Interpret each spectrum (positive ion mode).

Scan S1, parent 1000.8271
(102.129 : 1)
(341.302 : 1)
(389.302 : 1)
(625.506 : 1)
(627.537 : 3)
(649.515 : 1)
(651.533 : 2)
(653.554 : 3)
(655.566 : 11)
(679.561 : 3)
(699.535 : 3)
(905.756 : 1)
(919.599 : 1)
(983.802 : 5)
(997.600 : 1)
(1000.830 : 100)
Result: The ion is C65H110NO6+. Estimated probability 0.99. RT 10.4 min.
Annotated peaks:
m/z 1000.830 C65H110NO6+ (precursor)
m/z 983.802 C65H107O6+ loss of NH3
m/z 905.756 C59H101O6+ loss of C6H9N
m/z 699.535 C47H71O4+
m/z 679.561 C45H75O4+
m/z 655.566 C43H75O4+
m/z 651.533 C43H71O4+
m/z 649.515 C43H69O4+
m/z 389.302 C25H41O3+

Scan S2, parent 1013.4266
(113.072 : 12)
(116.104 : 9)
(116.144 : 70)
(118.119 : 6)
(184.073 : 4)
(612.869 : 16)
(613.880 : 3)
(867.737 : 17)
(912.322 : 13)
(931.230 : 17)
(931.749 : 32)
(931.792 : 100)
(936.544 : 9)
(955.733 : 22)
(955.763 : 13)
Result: Unassigned. RT 10.4 min.

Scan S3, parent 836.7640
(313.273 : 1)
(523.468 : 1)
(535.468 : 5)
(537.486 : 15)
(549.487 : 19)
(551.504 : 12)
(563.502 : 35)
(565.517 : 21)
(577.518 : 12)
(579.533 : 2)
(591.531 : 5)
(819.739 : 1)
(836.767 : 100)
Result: triacylglycerol; TG 49:1; C52H98O6; [M+NH4]+. RT 10.4 min.
Annotated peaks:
m/z 836.767 C52H102NO6+ (precursor)
m/z 591.531 C38H71O4+
m/z 579.533 C37H71O4+
m/z 577.518 C37H69O4+
m/z 565.517 C36H69O4+
m/z 563.502 C36H67O4+
m/z 551.504 C35H67O4+
m/z 549.487 C35H65O4+
m/z 537.486 C34H65O4+
m/z 535.468 C34H63O4+

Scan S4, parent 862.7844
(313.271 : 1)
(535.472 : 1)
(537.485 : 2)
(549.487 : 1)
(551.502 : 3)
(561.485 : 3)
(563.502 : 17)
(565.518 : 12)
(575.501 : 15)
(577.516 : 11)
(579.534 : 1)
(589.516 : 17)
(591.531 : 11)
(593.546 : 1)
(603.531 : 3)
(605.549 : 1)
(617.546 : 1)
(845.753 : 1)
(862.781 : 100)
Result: Level 3: TG 51:2 | C54H100O6 | [M+NH4]+. RT 10.5 min.
Annotated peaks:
m/z 862.781 C54H104NO6+ (precursor)
m/z 845.753 C54H101O6+ loss of NH3
m/z 617.546 C40H73O4+
m/z 605.549 C39H73O4+
m/z 603.531 C39H71O4+
m/z 593.546 C38H73O4+
m/z 591.531 C38H71O4+
m/z 589.516 C38H69O4+
m/z 577.516 C37H69O4+
m/z 575.501 C37H67O4+
m/z 565.518 C36H69O4+
m/z 563.502 C36H67O4+
m/z 561.485 C36H65O4+
m/z 551.502 C35H67O4+
m/z 549.487 C35H65O4+
m/z 537.485 C34H65O4+

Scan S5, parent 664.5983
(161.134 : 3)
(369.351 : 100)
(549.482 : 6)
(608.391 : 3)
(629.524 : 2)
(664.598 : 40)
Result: [M+NH4]+ of CE 18:3, C45H74O2 (rule-based lipid annotation). Double-bond position and branching are not determined. RT 10.5 min.
Annotated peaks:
m/z 664.598 C45H78NO2+ (precursor)
m/z 369.351 C27H45+

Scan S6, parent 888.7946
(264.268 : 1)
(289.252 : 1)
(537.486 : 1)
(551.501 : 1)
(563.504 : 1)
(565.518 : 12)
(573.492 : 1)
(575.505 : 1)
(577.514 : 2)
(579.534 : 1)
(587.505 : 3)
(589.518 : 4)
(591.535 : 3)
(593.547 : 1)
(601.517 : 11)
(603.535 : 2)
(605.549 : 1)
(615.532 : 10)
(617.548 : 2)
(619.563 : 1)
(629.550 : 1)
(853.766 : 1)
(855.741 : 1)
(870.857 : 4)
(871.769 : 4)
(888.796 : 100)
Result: triacylglycerol; TG 53:3; C56H102O6; [M+NH4]+. Only the total of carbons and double bonds is known. RT 10.5 min.
Annotated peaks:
m/z 888.796 C56H106NO6+ (precursor)
m/z 871.769 C56H103O6+ loss of NH3
m/z 853.766 C56H101O5+ loss of H2O + NH3
m/z 629.550 C41H73O4+
m/z 619.563 C40H75O4+
m/z 617.548 C40H73O4+
m/z 615.532 C40H71O4+
m/z 605.549 C39H73O4+
m/z 603.535 C39H71O4+
m/z 601.517 C39H69O4+
m/z 593.547 C38H73O4+
m/z 591.535 C38H71O4+
m/z 589.518 C38H69O4+
m/z 587.505 C38H67O4+
m/z 579.534 C37H71O4+
m/z 577.514 C37H69O4+
m/z 575.505 C37H67O4+
m/z 565.518 C36H69O4+
m/z 563.504 C36H67O4+
m/z 551.501 C35H67O4+
m/z 537.486 C34H65O4+
m/z 289.252 C20H33O+
m/z 264.268 C18H34N+

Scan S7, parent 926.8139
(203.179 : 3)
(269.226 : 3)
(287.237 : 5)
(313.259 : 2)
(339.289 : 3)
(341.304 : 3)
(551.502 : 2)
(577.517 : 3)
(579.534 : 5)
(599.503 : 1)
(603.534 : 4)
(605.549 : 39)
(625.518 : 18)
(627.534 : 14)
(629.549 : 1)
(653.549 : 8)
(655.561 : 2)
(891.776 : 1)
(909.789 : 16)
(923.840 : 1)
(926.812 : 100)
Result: [M+NH4]+ of TG 56:5, C59H104O6 (rule-based lipid annotation). Only the total of carbons and double bonds is known. RT 10.5 min.
Annotated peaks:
m/z 926.812 C59H108NO6+ (precursor)
m/z 909.789 C59H105O6+ loss of NH3
m/z 655.561 C43H75O4+
m/z 653.549 C43H73O4+
m/z 627.534 C41H71O4+
m/z 625.518 C41H69O4+
m/z 605.549 C39H73O4+
m/z 603.534 C39H71O4+
m/z 579.534 C37H71O4+
m/z 577.517 C37H69O4+
m/z 551.502 C35H67O4+
m/z 341.304 C21H41O3+
m/z 339.289 C21H39O3+
m/z 287.237 C20H31O+
m/z 269.226 C20H29+
m/z 203.179 C15H23+

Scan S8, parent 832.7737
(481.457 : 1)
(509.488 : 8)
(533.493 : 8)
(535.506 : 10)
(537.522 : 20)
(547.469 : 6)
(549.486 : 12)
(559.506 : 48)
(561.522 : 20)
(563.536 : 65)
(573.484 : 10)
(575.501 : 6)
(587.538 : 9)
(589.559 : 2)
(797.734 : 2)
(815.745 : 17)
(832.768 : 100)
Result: Tentative composition C53H102NO5+. RT 10.6 min.
Annotated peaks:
m/z 832.768 C53H102NO5+ (precursor)
m/z 815.745 C53H99O5+ loss of NH3
m/z 587.538 C39H71O3+
m/z 575.501 C37H67O4+
m/z 563.536 C37H71O3+
m/z 561.522 C37H69O3+
m/z 559.506 C37H67O3+
m/z 549.486 C35H65O4+
m/z 547.469 C35H63O4+
m/z 537.522 C35H69O3+
m/z 535.506 C35H67O3+
m/z 533.493 C35H65O3+
m/z 509.488 C33H65O3+

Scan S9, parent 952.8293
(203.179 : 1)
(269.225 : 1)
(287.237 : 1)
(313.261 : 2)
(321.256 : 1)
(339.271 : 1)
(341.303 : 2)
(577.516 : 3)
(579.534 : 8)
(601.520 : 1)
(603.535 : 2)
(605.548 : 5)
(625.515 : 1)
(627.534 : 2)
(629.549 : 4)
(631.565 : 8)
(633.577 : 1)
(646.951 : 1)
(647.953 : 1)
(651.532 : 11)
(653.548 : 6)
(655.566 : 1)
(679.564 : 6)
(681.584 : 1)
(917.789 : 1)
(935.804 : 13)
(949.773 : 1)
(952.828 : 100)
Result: [M+NH4]+ of TG 58:6, C61H106O6 (rule-based lipid annotation). RT 10.6 min.
Annotated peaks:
m/z 952.828 C61H110NO6+ (precursor)
m/z 935.804 C61H107O6+ loss of NH3
m/z 917.789 C61H105O5+ loss of H2O + NH3
m/z 681.584 C45H77O4+
m/z 679.564 C45H75O4+
m/z 655.566 C43H75O4+
m/z 653.548 C43H73O4+
m/z 651.532 C43H71O4+
m/z 633.577 C41H77O4+
m/z 631.565 C41H75O4+
m/z 629.549 C41H73O4+
m/z 627.534 C41H71O4+
m/z 625.515 C41H69O4+
m/z 605.548 C39H73O4+
m/z 603.535 C39H71O4+
m/z 601.520 C39H69O4+
m/z 579.534 C37H71O4+
m/z 577.516 C37H69O4+
m/z 341.303 C21H41O3+
m/z 321.256 C24H33+
m/z 287.237 C20H31O+
m/z 269.225 C20H29+
m/z 203.179 C15H23+

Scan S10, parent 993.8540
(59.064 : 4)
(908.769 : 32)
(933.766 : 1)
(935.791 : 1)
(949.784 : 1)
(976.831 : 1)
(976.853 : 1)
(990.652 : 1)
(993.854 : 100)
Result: The ion is C63H113N2O6+. Another ion of the same compound would help confirm this. Estimated probability 0.95. RT 10.6 min.
Annotated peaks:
m/z 993.854 C63H113N2O6+ (precursor)
m/z 908.769 C58H102NO6+ loss of C5H11N

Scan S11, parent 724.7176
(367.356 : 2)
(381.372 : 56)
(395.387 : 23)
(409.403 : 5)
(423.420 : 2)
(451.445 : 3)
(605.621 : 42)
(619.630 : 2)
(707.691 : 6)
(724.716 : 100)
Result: Best formula C46H90O4 as [M+NH4]+; not identified further. RT 10.6 min.
Annotated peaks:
m/z 724.716 C46H94NO4+ (precursor)
m/z 707.691 C46H91O4+ loss of NH3
m/z 605.621 C41H81O2+
m/z 409.403 C27H53O2+
m/z 395.387 C26H51O2+
m/z 381.372 C25H49O2+

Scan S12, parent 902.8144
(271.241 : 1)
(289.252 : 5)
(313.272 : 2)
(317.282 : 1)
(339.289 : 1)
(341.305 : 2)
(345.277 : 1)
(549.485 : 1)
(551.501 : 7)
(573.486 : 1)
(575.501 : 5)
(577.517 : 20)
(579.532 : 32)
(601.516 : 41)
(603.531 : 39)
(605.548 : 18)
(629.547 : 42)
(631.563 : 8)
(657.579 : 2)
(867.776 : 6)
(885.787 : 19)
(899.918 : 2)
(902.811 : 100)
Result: [M+NH4]+ of TG 54:3, C57H104O6 (rule-based lipid annotation). RT 10.6 min.
Annotated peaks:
m/z 902.811 C57H108NO6+ (precursor)
m/z 885.787 C57H105O6+ loss of NH3
m/z 867.776 C57H103O5+ loss of H2O + NH3
m/z 657.579 C43H77O4+
m/z 631.563 C41H75O4+
m/z 629.547 C41H73O4+
m/z 605.548 C39H73O4+
m/z 603.531 C39H71O4+
m/z 601.516 C39H69O4+
m/z 579.532 C37H71O4+
m/z 577.517 C37H69O4+
m/z 575.501 C37H67O4+
m/z 551.501 C35H67O4+
m/z 313.272 C19H37O3+
m/z 289.252 C20H33O+

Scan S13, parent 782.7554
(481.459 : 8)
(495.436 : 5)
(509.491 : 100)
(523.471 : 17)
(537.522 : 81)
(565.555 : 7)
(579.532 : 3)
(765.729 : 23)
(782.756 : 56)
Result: Ion C49H100NO5+, likely [M+NH4]+ of C49H96O5; structure open. Class: Glycerolipids. Estimated probability 0.99. RT 10.6 min.
Annotated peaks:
m/z 782.756 C49H100NO5+ (precursor)
m/z 765.729 C49H97O5+ loss of NH3
m/z 565.555 C37H73O3+
m/z 537.522 C35H69O3+
m/z 509.491 C33H65O3+
m/z 481.459 C31H61O3+

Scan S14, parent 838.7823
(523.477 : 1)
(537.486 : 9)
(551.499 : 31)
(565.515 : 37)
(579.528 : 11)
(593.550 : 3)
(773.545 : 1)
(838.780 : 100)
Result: Lipid: TG 49:0 (C52H100O6, [M+NH4]+). Sum composition; the individual chains are not resolved. RT 10.7 min.
Annotated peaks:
m/z 838.780 C52H104NO6+ (precursor)
m/z 593.550 C38H73O4+
m/z 565.515 C36H69O4+
m/z 551.499 C35H67O4+
m/z 537.486 C34H65O4+

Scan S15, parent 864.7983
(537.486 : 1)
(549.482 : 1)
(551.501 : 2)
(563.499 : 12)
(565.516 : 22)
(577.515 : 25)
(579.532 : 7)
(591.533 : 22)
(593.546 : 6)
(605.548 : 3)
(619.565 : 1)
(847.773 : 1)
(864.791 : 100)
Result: Lipid: TG 51:1 (C54H102O6, [M+NH4]+). RT 10.7 min.
Annotated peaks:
m/z 864.791 C54H106NO6+ (precursor)
m/z 605.548 C39H73O4+
m/z 593.546 C38H73O4+
m/z 591.533 C38H71O4+
m/z 579.532 C37H71O4+
m/z 577.515 C37H69O4+
m/z 565.516 C36H69O4+
m/z 563.499 C36H67O4+
m/z 551.501 C35H67O4+

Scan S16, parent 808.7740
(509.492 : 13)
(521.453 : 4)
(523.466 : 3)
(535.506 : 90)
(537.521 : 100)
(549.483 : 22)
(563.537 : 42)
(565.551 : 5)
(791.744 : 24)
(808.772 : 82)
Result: Ion C51H102NO5+, likely [M+NH4]+ of C51H98O5; structure open. Class: Glycerolipids. Estimated probability 1.00. RT 10.7 min.
Annotated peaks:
m/z 808.772 C51H102NO5+ (precursor)
m/z 791.744 C51H99O5+ loss of NH3
m/z 565.551 C37H73O3+
m/z 563.537 C37H71O3+
m/z 537.521 C35H69O3+
m/z 535.506 C35H67O3+
m/z 509.492 C33H65O3+

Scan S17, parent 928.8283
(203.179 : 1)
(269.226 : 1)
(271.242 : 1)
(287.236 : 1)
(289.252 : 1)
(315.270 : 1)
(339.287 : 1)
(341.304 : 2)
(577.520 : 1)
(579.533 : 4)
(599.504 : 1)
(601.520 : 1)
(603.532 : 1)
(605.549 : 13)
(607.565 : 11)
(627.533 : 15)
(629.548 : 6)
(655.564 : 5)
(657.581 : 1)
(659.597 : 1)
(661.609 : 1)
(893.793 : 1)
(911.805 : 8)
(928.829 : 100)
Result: Level 3: TG 56:4 | C59H106O6 | [M+NH4]+. RT 10.7 min.
Annotated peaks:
m/z 928.829 C59H110NO6+ (precursor)
m/z 911.805 C59H107O6+ loss of NH3
m/z 893.793 C59H105O5+ loss of H2O + NH3
m/z 661.609 C43H81O4+
m/z 659.597 C43H79O4+
m/z 657.581 C43H77O4+
m/z 655.564 C43H75O4+
m/z 629.548 C41H73O4+
m/z 627.533 C41H71O4+
m/z 607.565 C39H75O4+
m/z 605.549 C39H73O4+
m/z 601.520 C39H69O4+
m/z 599.504 C39H67O4+
m/z 579.533 C37H71O4+
m/z 577.520 C37H69O4+
m/z 341.304 C21H41O3+
m/z 315.270 C22H35O+
m/z 289.252 C20H33O+
m/z 287.236 C20H31O+
m/z 271.242 C20H31+
m/z 269.226 C20H29+
m/z 203.179 C15H23+

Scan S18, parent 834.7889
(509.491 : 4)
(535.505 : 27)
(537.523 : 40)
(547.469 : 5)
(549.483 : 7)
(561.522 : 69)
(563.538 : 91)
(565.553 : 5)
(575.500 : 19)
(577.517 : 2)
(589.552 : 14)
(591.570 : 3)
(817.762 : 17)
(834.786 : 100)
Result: Ion C53H104NO5+, likely [M+NH4]+ of C53H100O5; structure open. Estimated probability 0.98. RT 10.7 min.
Annotated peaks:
m/z 834.786 C53H104NO5+ (precursor)
m/z 817.762 C53H101O5+ loss of NH3
m/z 589.552 C39H73O3+
m/z 565.553 C37H73O3+
m/z 563.538 C37H71O3+
m/z 561.522 C37H69O3+
m/z 549.483 C35H65O4+
m/z 537.523 C35H69O3+
m/z 535.505 C35H67O3+
m/z 509.491 C33H65O3+

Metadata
Organism or sample type: Homo sapiens
Study design: Glioblastoma stem-like cells (GSC 8-11) were transduced with lentiviral shRNA against ACADM (two hairpins) or a scrambled control to see how lipid levels change when ACADM is knocked down. Each sample was split into four replicates for lipidomics.
Genotype: ACADM knockdown (shACADM6)
Strain: GSC 8-11
Material: cultured cells
Study: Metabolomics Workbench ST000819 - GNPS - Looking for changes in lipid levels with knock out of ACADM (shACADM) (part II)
